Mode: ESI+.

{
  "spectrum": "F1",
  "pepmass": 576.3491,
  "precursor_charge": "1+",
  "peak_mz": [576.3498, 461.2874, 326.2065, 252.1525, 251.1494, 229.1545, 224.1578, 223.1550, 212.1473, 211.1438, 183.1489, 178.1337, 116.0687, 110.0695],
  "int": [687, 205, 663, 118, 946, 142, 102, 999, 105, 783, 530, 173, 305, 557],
  "ion": ["precursor", "", "", "", "", "", "", "", "", "", "C10H19N2O+", "", "", "C5H8N3+"]
}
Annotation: C28H46N7O6+; most likely C28H45N7O6 as [M+H]+. No structure assigned. Likely class: Polypeptides. Retention 4.6 min.
Chance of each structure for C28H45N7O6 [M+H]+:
CC(C)CC(NC(=O)C1CCCN1C(=O)C(CC(C)C)NC(=O)C(N)Cc1cnc[nH]1)C(=O)N1CCCC1C(=O)O: 0.13
CCC(C)C(NC(=O)C1CCCN1C(=O)C(NC(=O)C(N)Cc1cnc[nH]1)C(C)CC)C(=O)N1CCCC1C(=O)O (in silico): 0.04
CCC(C)C(NC(=O)C(N)Cc1cnc[nH]1)C(=O)N1CCCC1C(=O)NC(CC(C)C)C(=O)N1CCCC1C(=O)O (in silico): 0.03
something else: 0.80

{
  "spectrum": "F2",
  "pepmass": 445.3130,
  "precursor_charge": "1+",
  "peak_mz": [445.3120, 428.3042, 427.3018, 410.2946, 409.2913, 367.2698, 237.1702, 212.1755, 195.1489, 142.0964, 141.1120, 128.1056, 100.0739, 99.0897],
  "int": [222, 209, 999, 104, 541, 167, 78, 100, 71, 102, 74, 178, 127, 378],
  "ion": ["precursor", "", "C20H39N6O4+ (loss of H2O)", "", "C20H37N6O3+ (loss of 2 H2O)", "C19H35N4O3+ (loss of CH6N2O2)", "C12H21N4O+", "", "C11H19N2O+", "C6H12N3O+", "C6H13N4+", "C7H14NO+", "C5H10NO+", "C5H11N2+"]
}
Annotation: The ion is C20H41N6O5+. This ion alone may not settle the call. Retention 4.8 min.

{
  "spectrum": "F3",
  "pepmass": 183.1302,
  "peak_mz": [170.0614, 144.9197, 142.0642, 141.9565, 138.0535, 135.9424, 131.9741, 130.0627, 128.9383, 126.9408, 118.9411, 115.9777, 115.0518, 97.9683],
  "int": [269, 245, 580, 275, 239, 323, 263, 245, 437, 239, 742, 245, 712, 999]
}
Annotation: No annotation. Retention 5.2 min.

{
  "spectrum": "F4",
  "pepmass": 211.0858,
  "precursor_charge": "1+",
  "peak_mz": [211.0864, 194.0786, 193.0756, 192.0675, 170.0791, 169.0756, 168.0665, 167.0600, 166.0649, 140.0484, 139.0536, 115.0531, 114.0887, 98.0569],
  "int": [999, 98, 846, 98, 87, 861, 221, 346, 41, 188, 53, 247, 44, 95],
  "ion": ["precursor", "", "C13H9N2+ (loss of H2O)", "", "", "C11H9N2+ (loss of C2H2O)", "", "C11H7N2+ (loss of C2H4O)", "C12H8N+ (loss of CH3NO)", "", "", "", "", ""]
}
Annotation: Level 3: C13H10N2O | [M+H]+ | 1-acetyl beta carboline or isomer | CC(=O)c1nccc2c1[nH]c1ccccc12. Compound class: Harmala alkaloids. Retention 7.1 min.

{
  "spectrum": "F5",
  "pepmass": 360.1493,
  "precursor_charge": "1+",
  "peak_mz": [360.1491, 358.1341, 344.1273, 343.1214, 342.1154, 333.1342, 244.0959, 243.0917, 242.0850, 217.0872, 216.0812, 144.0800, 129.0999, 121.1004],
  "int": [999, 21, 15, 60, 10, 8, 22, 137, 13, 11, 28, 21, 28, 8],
  "ion": ["precursor", "", "", "C25H15N2+ (loss of NH3)", "", "C24H17N2+ (loss of HCN)", "", "C17H11N2+ (loss of C8H7N)", "", "", "C16H10N+ (loss of C9H8N2)", "C10H10N+", "", ""]
}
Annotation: C25H18N3+; most likely C25H17N3 as [M+H]+. No structure assigned. Retention 7.1 min.
Chance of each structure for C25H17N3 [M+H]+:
Turbomycin A, C1=Nc2ccccc2C1=C(c1c[nH]c2ccccc12)c1c[nH]c2ccccc12: 0.25
2,3-bis(1H-indol-3-yl)quinoline, c1ccc2nc(-c3c[nH]c4ccccc34)c(-c3c[nH]c4ccccc34)cc2c1: 0.05
2-[bis(1H-indol-2-yl)methylidene]indole, C1=c2ccccc2=NC1=C(c1cc2ccccc2[nH]1)c1cc2ccccc2[nH]1: 0.04
something else: 0.66

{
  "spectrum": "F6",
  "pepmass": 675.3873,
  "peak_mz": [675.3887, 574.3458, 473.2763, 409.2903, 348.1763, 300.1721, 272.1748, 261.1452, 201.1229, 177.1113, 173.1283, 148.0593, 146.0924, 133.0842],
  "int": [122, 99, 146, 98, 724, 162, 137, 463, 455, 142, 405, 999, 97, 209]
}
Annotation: Unassigned. Retention 8.0 min.

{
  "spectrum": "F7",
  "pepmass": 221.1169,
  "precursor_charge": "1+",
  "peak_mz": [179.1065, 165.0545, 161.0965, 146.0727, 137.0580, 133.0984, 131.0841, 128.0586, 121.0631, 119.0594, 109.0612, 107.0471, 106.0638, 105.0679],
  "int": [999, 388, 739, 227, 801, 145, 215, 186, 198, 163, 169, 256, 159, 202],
  "ion": ["C11H15O2+ (loss of C2H2O)", "C9H9O3+ (loss of C4H8)", "", "", "C8H9O2+ (loss of C5H8O)", "C10H13+ (loss of C3H4O3)", "C10H11+ (loss of C3H6O3)", "", "C8H9O+ (loss of C5H8O2)", "", "", "C7H7O+ (loss of C6H10O2)", "", "C8H9+ (loss of C5H8O3)"]
}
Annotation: The ion is C13H17O3+. Retention 10.1 min.

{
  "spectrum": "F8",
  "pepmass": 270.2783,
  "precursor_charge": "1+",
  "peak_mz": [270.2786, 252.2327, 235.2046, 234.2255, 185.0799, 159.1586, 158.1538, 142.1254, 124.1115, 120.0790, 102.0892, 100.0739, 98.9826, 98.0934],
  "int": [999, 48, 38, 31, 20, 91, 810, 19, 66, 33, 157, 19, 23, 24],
  "ion": ["precursor", "", "", "", "", "", "C9H20NO+ (loss of C8H16)", "", "C8H14N+ (loss of C9H22O)", "", "C5H12NO+ (loss of C12H24)", "", "", ""]
}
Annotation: C17H36NO+; most likely C17H35NO as [M+H]+. No structure assigned. Retention 11.2 min.
Chance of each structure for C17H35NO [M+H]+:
N-octylnonanamide, CCCCCCCCNC(=O)CCCCCCCC: 0.14
N-(2-ethylhexyl)-3,5,5-trimethylhexanamide, CCCCC(CC)CNC(=O)CC(C)CC(C)(C)C: 0.09
7-methyl-N-octyloctanamide, CCCCCCCCNC(=O)CCCCCC(C)C: 0.06
something else: 0.71

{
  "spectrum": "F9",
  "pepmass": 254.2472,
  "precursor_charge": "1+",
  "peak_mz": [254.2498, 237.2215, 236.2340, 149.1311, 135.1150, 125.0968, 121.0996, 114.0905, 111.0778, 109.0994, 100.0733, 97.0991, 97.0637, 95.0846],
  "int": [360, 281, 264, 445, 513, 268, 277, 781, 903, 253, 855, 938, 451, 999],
  "ion": ["", "C16H29O+ (loss of NH3)", "C16H30N+ (loss of H2O)", "", "C10H15+ (loss of C6H17NO)", "", "C9H13+ (loss of C7H19NO)", "C6H12NO+ (loss of C10H20)", "C7H11O+ (loss of C9H21N)", "C8H13+ (loss of C8H19NO)", "C5H10NO+ (loss of C11H22)", "C7H13+ (loss of C9H19NO)", "C6H9O+ (loss of C10H23N)", "C7H11+ (loss of C9H21NO)"]
}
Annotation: The ion is C16H32NO+. Retention 11.2 min.

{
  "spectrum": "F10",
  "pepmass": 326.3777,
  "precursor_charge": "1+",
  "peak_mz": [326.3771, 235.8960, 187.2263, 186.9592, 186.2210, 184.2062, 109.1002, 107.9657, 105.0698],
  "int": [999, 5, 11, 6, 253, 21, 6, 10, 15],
  "ion": ["precursor", "", "", "", "C12H28N+ (loss of C10H20)", "C12H26N+ (loss of C10H22)", "", "", ""]
}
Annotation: Didecyl-dimethylammonium, CCCCCCCCCC[N+](C)(C)CCCCCCCCCC or a close isomer (C22H48N, [M]+). Likely class: Organonitrogen compounds. Retention 11.8 min.
Chance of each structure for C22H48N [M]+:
Didecyl-dimethylammonium, CCCCCCCCCC[N+](C)(C)CCCCCCCCCC: 0.95
something else: 0.05

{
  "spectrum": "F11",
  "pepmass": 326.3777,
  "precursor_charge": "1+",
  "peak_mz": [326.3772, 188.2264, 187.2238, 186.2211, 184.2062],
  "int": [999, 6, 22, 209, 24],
  "ion": ["precursor", "", "", "C12H28N+ (loss of C10H20)", "C12H26N+ (loss of C10H22)"]
}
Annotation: Didecyl-dimethylammonium, CCCCCCCCCC[N+](C)(C)CCCCCCCCCC or a close isomer (C22H48N, [M]+). Likely class: Organonitrogen compounds. Retention 11.8 min.
Chance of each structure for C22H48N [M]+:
Didecyl-dimethylammonium, CCCCCCCCCC[N+](C)(C)CCCCCCCCCC: 0.96
something else: 0.04

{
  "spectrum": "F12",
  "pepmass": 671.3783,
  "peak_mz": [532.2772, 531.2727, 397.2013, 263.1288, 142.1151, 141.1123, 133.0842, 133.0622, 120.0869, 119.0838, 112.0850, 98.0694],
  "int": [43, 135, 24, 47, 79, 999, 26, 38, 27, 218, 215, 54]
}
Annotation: Not annotated. Retention 12.5 min.

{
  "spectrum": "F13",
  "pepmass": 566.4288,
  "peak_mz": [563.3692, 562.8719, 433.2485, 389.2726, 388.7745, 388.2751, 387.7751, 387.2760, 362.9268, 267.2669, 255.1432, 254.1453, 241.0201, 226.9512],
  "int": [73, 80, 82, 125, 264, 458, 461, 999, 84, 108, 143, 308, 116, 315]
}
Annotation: No annotation. Retention 13.5 min.

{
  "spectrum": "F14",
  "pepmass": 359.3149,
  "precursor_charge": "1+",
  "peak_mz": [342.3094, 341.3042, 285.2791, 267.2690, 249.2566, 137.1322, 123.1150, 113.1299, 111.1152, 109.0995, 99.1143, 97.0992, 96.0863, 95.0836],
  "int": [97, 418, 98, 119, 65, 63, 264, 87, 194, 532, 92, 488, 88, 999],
  "ion": ["", "C21H41O3+ (loss of H2O)", "C18H37O2+ (loss of C3H6O2)", "", "C18H33+ (loss of C3H10O4)", "C10H17+", "C9H15+", "C8H17+", "C8H15+", "C8H13+", "C7H15+", "C7H13+", "", "C7H11+"]
}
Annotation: [M+H]+ of MG 18:0, C21H42O4. Retention 13.7 min.

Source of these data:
Source: Xenorhabdus
Mass spectrometer: impact
Study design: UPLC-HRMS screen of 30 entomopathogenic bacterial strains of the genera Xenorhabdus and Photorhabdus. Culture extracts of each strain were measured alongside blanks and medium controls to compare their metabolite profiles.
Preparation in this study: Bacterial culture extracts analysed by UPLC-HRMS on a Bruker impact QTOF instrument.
Project: Xenorhabdus Photorhabdus GoetheUni
Keywords: Xenorhabdus, Photorhabus
MassIVE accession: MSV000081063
